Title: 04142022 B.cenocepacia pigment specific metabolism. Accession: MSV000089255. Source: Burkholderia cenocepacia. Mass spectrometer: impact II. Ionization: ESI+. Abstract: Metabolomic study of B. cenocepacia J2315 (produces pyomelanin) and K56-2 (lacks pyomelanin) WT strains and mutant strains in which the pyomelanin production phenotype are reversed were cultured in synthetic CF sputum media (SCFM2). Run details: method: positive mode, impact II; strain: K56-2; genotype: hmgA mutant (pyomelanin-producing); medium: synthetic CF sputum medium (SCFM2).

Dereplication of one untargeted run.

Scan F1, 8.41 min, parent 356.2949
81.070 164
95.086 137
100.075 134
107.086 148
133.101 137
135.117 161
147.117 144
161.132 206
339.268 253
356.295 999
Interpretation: Composition C24H38NO+; not identified further. Class: Steroids and steroid derivatives.
Peaks:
- 81.070 = C6H9+
- 95.086 = C7H11+
- 100.075 = C5H10NO+
- 107.086 = C8H11+
- 133.101 = C10H13+
- 135.117 = C10H15+
- 147.117 = C11H15+
- 161.132 = C12H17+ (loss of C12H21NO)
- 339.268 = C24H35O+ (loss of NH3)
- 356.295 = C24H38NO+ precursor

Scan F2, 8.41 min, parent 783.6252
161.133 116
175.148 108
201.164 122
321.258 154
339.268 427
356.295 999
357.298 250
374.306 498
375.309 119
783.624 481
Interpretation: Composition C48H83N2O6+; not identified further.
Peaks:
- 161.133 = C12H17+
- 175.148 = C13H19+
- 201.164 = C15H21+
- 321.258 = C24H33+
- 339.268 = C24H35O+
- 356.295 = C24H38NO+
- 374.306 = C24H40NO2+
- 783.624 = C48H83N2O6+ precursor

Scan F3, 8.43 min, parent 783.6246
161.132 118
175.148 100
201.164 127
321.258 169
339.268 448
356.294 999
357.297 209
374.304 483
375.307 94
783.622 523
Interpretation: Composition C48H83N2O6+; not identified further.
Peaks:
- 161.132 = C12H17+
- 175.148 = C13H19+
- 201.164 = C15H21+
- 321.258 = C24H33+
- 339.268 = C24H35O+
- 356.294 = C24H38NO+
- 374.304 = C24H40NO2+
- 783.622 = C48H83N2O6+ precursor

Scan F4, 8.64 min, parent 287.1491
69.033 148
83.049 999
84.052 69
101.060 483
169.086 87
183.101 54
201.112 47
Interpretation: Composition C14H23O6+; not identified further.
Peaks:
- 69.033 = C4H5O+
- 83.049 = C5H7O+
- 101.060 = C5H9O2+ (loss of C9H14O4)
- 169.086 = C9H13O3+ (loss of C5H10O3)
- 183.101 = C10H15O3+ (loss of C4H8O3)
- 201.112 = C10H17O4+ (loss of C4H6O2)

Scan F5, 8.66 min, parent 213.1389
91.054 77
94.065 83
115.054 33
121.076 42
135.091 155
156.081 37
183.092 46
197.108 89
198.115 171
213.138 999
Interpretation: Ion C14H17N2+, likely [M+H]+ of C14H16N2; structure open. Class: Diazines.
Peaks:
- 91.054 = C7H7+ (loss of C7H10N2)
- 94.065 = C6H8N+ (loss of C8H9N)
- 115.054 = C9H7+ (loss of C5H10N2)
- 121.076 = C7H9N2+ (loss of C7H8)
- 135.091 = C8H11N2+ (loss of C6H6)
- 156.081 = C11H10N+ (loss of C3H7N)
- 183.092 = C12H11N2+ (loss of C2H6)
- 197.108 = C13H13N2+ (loss of CH4)
- 198.115 = C13H14N2+•
- 213.138 = C14H17N2+ precursor

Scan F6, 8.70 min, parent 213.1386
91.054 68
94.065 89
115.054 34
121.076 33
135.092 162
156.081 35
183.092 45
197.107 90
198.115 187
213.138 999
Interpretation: Ion C14H17N2+, likely [M+H]+ of C14H16N2; structure open.
Peaks:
- 91.054 = C7H7+ (loss of C7H10N2)
- 94.065 = C6H8N+ (loss of C8H9N)
- 115.054 = C9H7+ (loss of C5H10N2)
- 121.076 = C7H9N2+ (loss of C7H8)
- 135.092 = C8H11N2+ (loss of C6H6)
- 156.081 = C11H10N+ (loss of C3H7N)
- 183.092 = C12H11N2+ (loss of C2H6)
- 197.107 = C13H13N2+ (loss of CH4)
- 198.115 = C13H14N2+•
- 213.138 = C14H17N2+ precursor

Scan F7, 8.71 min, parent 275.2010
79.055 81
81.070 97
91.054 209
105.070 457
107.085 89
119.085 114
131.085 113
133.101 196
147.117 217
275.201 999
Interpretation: Composition C18H27O2+; not identified further. Class: Fatty Acyls.
Peaks:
- 79.055 = C6H7+ (loss of C12H20O2)
- 81.070 = C6H9+ (loss of C12H18O2)
- 91.054 = C7H7+ (loss of C11H20O2)
- 105.070 = C8H9+ (loss of C10H18O2)
- 107.085 = C8H11+ (loss of C10H16O2)
- 119.085 = C9H11+ (loss of C9H16O2)
- 131.085 = C10H11+ (loss of C8H16O2)
- 133.101 = C10H13+ (loss of C8H14O2)
- 147.117 = C11H15+ (loss of C7H12O2)
- 275.201 = C18H27O2+ precursor

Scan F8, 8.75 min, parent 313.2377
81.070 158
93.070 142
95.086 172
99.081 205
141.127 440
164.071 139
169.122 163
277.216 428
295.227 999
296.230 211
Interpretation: Composition C18H33O4+; not identified further.
Peaks:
- 81.070 = C6H9+
- 93.070 = C7H9+
- 95.086 = C7H11+
- 99.081 = C6H11O+
- 141.127 = C9H17O+ (loss of C9H16O3)
- 169.122 = C10H17O2+ (loss of C8H16O2)
- 277.216 = C18H29O2+ (loss of 2 H2O)
- 295.227 = C18H31O3+ (loss of H2O)

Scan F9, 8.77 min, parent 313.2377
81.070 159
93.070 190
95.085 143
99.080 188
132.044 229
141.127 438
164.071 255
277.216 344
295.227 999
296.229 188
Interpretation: Composition C18H33O4+; not identified further.
Peaks:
- 81.070 = C6H9+
- 93.070 = C7H9+
- 95.085 = C7H11+
- 99.080 = C6H11O+
- 141.127 = C9H17O+ (loss of C9H16O3)
- 277.216 = C18H29O2+ (loss of 2 H2O)
- 295.227 = C18H31O3+ (loss of H2O)

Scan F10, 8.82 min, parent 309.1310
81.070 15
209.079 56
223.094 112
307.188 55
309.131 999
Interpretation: Composition C14H22NaO6+; not identified further.
Peaks:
- 81.070 = C6H9+
- 209.079 = C9H14NaO4+ (loss of C5H8O2)
- 223.094 = C10H16NaO4+ (loss of C4H6O2)
- 309.131 = C14H22NaO6+ precursor

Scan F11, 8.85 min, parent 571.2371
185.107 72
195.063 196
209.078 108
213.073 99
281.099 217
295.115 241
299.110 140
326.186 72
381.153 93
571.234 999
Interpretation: Ion C25H40NaO13+, likely [M+Na]+ of C25H40O13; structure open. Class: Carboxylic acids and derivatives.
Chance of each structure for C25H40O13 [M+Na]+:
- COC(=O)CC(C)OC(=O)CC(C)OC(=O)CC(C)OC(=O)CC(C)OC(=O)CC(C)OC(=O)CC(C)O (in silico) 0.18
- CCC(O)C(=O)OC(CC)C(=O)OC(CC)C(=O)OC(CC)C(=O)OC(CC)C(=O)OC(CC)C(=O)OC 0.04
- none of these 0.78
Peaks:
- 195.063 = C8H12NaO4+
- 209.078 = C9H14NaO4+
- 213.073 = C8H14NaO5+
- 281.099 = C12H18NaO6+
- 295.115 = C13H20NaO6+
- 299.110 = C12H20NaO7+
- 381.153 = C17H26NaO8+ (loss of C8H14O5)
- 571.234 = C25H40NaO13+ precursor

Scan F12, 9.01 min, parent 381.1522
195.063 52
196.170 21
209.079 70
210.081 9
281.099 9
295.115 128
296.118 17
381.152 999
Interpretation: Ion C17H26NaO8+, likely [M+Na]+ of C17H26O8; structure open.
Chance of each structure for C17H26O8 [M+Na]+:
- CC1CCC(=O)OC(C)CC(=O)OC(C)CC(=O)OC(C)CC(=O)O1 (in silico) 0.15
- CCC1CC(=O)OC(C)CC(=O)OC(C)CC(=O)OC(C)CC(=O)O1 (in silico) 0.05
- none of these 0.80
Peaks:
- 195.063 = C8H12NaO4+ (loss of C9H14O4)
- 209.079 = C9H14NaO4+ (loss of C8H12O4)
- 281.099 = C12H18NaO6+ (loss of C5H8O2)
- 295.115 = C13H20NaO6+ (loss of C4H6O2)
- 381.152 = C17H26NaO8+ precursor
